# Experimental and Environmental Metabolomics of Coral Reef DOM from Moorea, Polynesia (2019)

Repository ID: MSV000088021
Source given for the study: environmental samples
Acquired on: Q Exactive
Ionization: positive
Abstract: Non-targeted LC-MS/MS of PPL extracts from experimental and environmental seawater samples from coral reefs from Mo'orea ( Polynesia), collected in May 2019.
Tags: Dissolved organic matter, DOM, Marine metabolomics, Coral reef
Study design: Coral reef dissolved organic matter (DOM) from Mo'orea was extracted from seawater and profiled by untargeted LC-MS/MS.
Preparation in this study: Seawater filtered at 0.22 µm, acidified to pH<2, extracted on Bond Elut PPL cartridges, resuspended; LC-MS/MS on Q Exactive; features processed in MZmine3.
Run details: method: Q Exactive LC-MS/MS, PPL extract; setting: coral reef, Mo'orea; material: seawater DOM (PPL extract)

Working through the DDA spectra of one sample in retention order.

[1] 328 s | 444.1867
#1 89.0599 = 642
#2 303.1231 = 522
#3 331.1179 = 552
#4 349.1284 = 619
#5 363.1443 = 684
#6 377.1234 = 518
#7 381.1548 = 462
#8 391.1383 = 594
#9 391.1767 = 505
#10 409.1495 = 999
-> C20H30NO10+; most likely C20H26O10 as [M+NH4]+. No structure assigned.

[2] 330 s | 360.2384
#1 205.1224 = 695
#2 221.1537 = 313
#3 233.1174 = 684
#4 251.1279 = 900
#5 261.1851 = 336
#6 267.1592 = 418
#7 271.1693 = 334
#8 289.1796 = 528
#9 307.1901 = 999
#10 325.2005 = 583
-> Fragments: 325.2005 C18H29O5+, 307.1901 C18H27O4+, 289.1796 C18H25O3+, 267.1592 C15H23O4+. C18H34NO6+; most likely C18H30O6 as [M+NH4]+. No structure assigned.

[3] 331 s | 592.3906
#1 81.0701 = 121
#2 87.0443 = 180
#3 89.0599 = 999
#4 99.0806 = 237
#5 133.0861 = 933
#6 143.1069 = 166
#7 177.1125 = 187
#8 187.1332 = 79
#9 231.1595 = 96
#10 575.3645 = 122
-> C26H58NO13+; most likely C26H54O13 as [M+NH4]+. No structure assigned. Class: Organooxygen compounds.

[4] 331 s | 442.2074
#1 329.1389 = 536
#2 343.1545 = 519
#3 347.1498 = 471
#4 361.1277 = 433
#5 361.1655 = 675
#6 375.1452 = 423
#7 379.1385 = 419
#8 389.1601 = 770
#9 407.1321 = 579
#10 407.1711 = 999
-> Peaks explained: 407.1711 C21H27O8+, 389.1601 C21H25O7+, 361.1655 C20H25O6+, 347.1498 C19H23O6+, 343.1545 C20H23O5+, 329.1389 C19H21O5+. C21H32NO9+; most likely C21H28O9 as [M+NH4]+. No structure assigned.

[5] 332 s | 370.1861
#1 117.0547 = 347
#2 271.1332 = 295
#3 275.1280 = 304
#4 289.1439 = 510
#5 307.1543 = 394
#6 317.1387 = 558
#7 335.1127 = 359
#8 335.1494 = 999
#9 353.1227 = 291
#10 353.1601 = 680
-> C18H28NO7+; most likely C18H24O7 as [M+NH4]+. No structure assigned.

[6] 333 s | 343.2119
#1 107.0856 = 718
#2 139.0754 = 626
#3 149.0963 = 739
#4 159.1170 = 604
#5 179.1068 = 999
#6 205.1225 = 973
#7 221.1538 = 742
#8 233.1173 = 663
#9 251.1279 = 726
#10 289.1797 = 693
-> C18H31O6+; most likely C18H30O6 as [M+H]+. No structure assigned.

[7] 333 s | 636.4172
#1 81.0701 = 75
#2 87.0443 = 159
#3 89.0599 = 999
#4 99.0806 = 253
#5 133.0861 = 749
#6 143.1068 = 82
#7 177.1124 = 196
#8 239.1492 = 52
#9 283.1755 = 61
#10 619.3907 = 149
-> C28H62NO14+; most likely C28H58O14 as [M+NH4]+. No structure assigned.

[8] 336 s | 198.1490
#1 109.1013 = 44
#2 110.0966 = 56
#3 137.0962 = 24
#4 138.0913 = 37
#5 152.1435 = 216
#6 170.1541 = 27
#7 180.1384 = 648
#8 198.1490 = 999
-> Ion formula C11H20NO2+; adduct and structure open.

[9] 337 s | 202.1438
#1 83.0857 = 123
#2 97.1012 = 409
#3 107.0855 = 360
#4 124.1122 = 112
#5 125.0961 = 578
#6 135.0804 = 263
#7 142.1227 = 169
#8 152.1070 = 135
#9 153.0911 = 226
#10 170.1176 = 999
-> Ion formula C10H20NO3+; adduct and structure open. Class: Fatty Acyls.

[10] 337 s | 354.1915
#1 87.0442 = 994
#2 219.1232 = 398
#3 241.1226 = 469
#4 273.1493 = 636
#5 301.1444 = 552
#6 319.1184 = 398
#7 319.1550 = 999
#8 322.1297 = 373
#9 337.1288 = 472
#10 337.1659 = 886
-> C18H28NO6+; most likely C18H24O6 as [M+NH4]+. No structure assigned.
Chance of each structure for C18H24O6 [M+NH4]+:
- COC(=O)C1CCC23CCC(C(C)(C=CC=O)OC2=O)C3(O)CC1 (6%)
- COC1OC(=O)C=C2C3(C)CCCC(C)(C(C)=O)C3C(O)C3OC213 (5%)
- other (89%)

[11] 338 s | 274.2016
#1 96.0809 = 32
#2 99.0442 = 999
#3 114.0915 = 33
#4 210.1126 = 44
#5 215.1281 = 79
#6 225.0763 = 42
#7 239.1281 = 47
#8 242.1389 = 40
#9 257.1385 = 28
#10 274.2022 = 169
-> Ion formula C14H28NO4+; adduct and structure open.

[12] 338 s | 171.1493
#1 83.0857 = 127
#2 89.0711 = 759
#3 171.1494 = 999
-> Fragments: 89.0711 C3H9N2O+, 83.0857 C6H11+. C9H19N2O+; most likely C9H18N2O as [M+H]+. No structure assigned.
Chance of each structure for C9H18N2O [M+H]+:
- 2-amino-N-cyclohexylpropanamide, CC(N)C(=O)NC1CCCCC1 (8%)
- 2-(methylamino)-N-(1-methylcyclopentyl)acetamide, CNCC(=O)NC1(C)CCCC1 (4%)
- 1-Cyclohexyl-3-ethylurea, CCNC(=O)NC1CCCCC1 (4%)
- other (84%)

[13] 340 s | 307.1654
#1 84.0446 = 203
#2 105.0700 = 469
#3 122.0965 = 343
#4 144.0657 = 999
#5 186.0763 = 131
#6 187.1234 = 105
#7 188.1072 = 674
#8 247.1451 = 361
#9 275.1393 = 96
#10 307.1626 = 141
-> Fragment formulas: 247.1451 C14H19N2O2+, 188.1072 C12H14NO+, 144.0657 C6H10NO3+, 122.0965 C8H12N+, 105.0700 C8H9+, 84.0446 C4H6NO+. C16H23N2O4+; most likely C16H22N2O4 as [M+H]+. No structure assigned. Class: Carboxylic acids and derivatives.
Chance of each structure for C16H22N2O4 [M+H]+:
- COC(=O)C(CCC(=O)NCCc1ccccc1)NC(C)=O (in silico) (21%)
- other (79%)

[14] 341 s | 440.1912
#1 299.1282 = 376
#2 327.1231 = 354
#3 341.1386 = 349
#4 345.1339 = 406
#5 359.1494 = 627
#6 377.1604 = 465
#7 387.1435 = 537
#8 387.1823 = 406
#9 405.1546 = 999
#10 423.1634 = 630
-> C21H30NO9+; most likely C21H26O9 as [M+NH4]+. No structure assigned.

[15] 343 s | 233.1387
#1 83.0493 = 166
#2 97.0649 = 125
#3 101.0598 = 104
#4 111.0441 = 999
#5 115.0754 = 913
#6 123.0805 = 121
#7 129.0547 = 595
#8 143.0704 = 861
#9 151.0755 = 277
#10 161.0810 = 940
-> C11H21O5+; most likely C11H20O5 as [M+H]+. No structure assigned. Class: Hydroxy acids and derivatives.
Chance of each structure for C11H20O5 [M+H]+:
- 6-O-(4-hydroxybutyl) 1-O-methyl hexanedioate, COC(=O)CCCCC(=O)OCCCCO (15%)
- 7-(4-hydroxybutoxy)-7-oxoheptanoic acid, O=C(O)CCCCCC(=O)OCCCCO (9%)
- 7-(3-hydroxybutoxy)-7-oxoheptanoic acid, CC(O)CCOC(=O)CCCCCC(=O)O (4%)
- other (72%)

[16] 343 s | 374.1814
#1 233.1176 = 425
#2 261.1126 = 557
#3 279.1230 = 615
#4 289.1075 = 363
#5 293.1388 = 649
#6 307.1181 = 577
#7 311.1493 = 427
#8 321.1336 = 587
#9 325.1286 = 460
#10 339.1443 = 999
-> C17H28NO8+; most likely C17H24O8 as [M+NH4]+. No structure assigned.

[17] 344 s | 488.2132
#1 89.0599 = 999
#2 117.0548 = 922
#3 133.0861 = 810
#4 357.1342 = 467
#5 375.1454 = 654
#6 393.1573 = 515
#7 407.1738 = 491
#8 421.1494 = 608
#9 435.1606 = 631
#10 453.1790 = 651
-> Fragments: 375.1454 C20H23O7+, 133.0861 C6H13O3+, 117.0548 C5H9O3+, 89.0599 C4H9O2+. C22H34NO11+; most likely C22H30O11 as [M+NH4]+. No structure assigned.

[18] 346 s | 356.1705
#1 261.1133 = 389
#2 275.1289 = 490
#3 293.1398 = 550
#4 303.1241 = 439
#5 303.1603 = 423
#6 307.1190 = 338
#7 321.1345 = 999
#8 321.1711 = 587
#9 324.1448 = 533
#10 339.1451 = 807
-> Ion formula C17H26NO7+; adduct and structure open.

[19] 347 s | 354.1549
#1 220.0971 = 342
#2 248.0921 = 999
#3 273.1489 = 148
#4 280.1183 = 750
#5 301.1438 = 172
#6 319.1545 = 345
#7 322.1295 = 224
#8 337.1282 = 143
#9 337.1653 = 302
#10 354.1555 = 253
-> Peaks explained: 337.1282 C17H21O7+, 322.1295 C16H20NO6+, 280.1183 C14H18NO5+, 248.0921 C13H14NO4+, 220.0971 C12H14NO3+. Ion formula C17H24NO7+; adduct and structure open.

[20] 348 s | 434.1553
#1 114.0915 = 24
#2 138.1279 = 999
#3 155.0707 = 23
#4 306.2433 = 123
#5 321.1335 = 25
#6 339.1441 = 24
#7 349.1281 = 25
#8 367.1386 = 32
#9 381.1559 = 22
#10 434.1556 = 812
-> No annotation.

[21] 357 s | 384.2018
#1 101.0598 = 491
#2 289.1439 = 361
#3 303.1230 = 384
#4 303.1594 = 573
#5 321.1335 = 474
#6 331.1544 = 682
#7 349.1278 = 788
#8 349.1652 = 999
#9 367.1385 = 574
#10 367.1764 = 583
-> C19H30NO7+; most likely C19H26O7 as [M+NH4]+. No structure assigned.

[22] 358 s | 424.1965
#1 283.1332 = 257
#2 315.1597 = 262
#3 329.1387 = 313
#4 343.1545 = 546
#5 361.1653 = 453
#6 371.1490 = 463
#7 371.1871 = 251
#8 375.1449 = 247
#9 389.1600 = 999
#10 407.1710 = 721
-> Peaks explained: 407.1710 C21H27O8+, 389.1600 C21H25O7+, 343.1545 C20H23O5+. Ion formula C21H30NO8+; adduct and structure open.

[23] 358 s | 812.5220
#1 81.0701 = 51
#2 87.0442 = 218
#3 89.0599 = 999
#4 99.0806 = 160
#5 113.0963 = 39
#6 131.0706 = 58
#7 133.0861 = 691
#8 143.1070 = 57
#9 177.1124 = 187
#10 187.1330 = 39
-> Main product ions: 133.0861 C6H13O3+, 89.0599 C4H9O2+, 87.0442 C4H7O2+. C36H78NO18+; most likely C36H74O18 as [M+NH4]+. No structure assigned. Class: Organooxygen compounds.
Chance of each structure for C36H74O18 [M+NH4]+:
- CCC(COCCOCCOCCOCCOCCO)(COCCOCCOCCOCCOCCO)COCCOCCOCCOCCOCCO (30%)
- CCC(COCCOCCOCCOCCO)(COCCOCCOCCOCCO)COCCOCCOCCOCCOCCOCCOCCO (in silico) (5%)
- CCC(CO)(COCCOCCOCCOCCOCCOCCOCCO)COCCOCCOCCOCCOCCOCCOCCOCCO (in silico) (4%)
- other (61%)

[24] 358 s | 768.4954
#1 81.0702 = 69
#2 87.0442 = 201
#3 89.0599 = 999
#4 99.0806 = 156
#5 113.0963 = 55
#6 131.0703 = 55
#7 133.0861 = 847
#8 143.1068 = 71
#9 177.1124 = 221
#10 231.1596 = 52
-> C34H74NO17+; most likely C34H70O17 as [M+NH4]+. No structure assigned.
Chance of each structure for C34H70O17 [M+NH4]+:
- CCC(CO)(COCCOCCOCCOCCOCCOCCOCCO)COCCOCCOCCOCCOCCOCCOCCO (in silico) (7%)
- CCC(COCCOCCOCCOCCO)(COCCOCCOCCOCCOCCO)COCCOCCOCCOCCOCCO (in silico) (4%)
- other (89%)

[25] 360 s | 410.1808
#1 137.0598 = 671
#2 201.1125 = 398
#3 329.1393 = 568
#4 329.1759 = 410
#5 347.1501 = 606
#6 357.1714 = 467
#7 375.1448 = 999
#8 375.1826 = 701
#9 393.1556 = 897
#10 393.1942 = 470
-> C20H28NO8+; most likely C20H24O8 as [M+NH4]+. No structure assigned.

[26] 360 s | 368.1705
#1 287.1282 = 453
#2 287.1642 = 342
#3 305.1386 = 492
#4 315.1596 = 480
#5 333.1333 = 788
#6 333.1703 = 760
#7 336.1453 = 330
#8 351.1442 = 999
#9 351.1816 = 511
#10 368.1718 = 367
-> Ion formula C18H26NO7+; adduct and structure open.

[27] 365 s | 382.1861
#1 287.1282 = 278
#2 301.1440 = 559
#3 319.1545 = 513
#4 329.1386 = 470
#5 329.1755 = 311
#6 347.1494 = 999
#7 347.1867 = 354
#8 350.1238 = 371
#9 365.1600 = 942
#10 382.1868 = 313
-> Main product ions: 365.1600 C19H25O7+, 347.1494 C19H23O6+, 319.1545 C18H23O5+, 301.1440 C18H21O4+. Ion formula C19H28NO7+; adduct and structure open.

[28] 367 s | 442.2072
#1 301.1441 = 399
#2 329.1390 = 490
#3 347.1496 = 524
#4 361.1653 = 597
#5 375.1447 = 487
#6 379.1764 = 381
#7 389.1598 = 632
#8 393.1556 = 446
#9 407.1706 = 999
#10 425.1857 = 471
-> Fragment formulas: 407.1706 C21H27O8+, 389.1598 C21H25O7+, 361.1653 C20H25O6+. C21H32NO9+; most likely C21H28O9 as [M+NH4]+. No structure assigned.

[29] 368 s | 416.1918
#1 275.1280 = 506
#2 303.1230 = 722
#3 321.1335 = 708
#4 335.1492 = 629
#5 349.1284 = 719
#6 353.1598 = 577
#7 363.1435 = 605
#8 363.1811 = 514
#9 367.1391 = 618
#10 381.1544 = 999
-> Ion formula C19H30NO9+; adduct and structure open.

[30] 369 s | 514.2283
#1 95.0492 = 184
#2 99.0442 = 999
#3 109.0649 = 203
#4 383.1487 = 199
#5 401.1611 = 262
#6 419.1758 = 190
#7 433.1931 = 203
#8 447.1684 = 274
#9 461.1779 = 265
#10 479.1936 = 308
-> C24H36NO11+; most likely C24H32O11 as [M+NH4]+. No structure assigned.
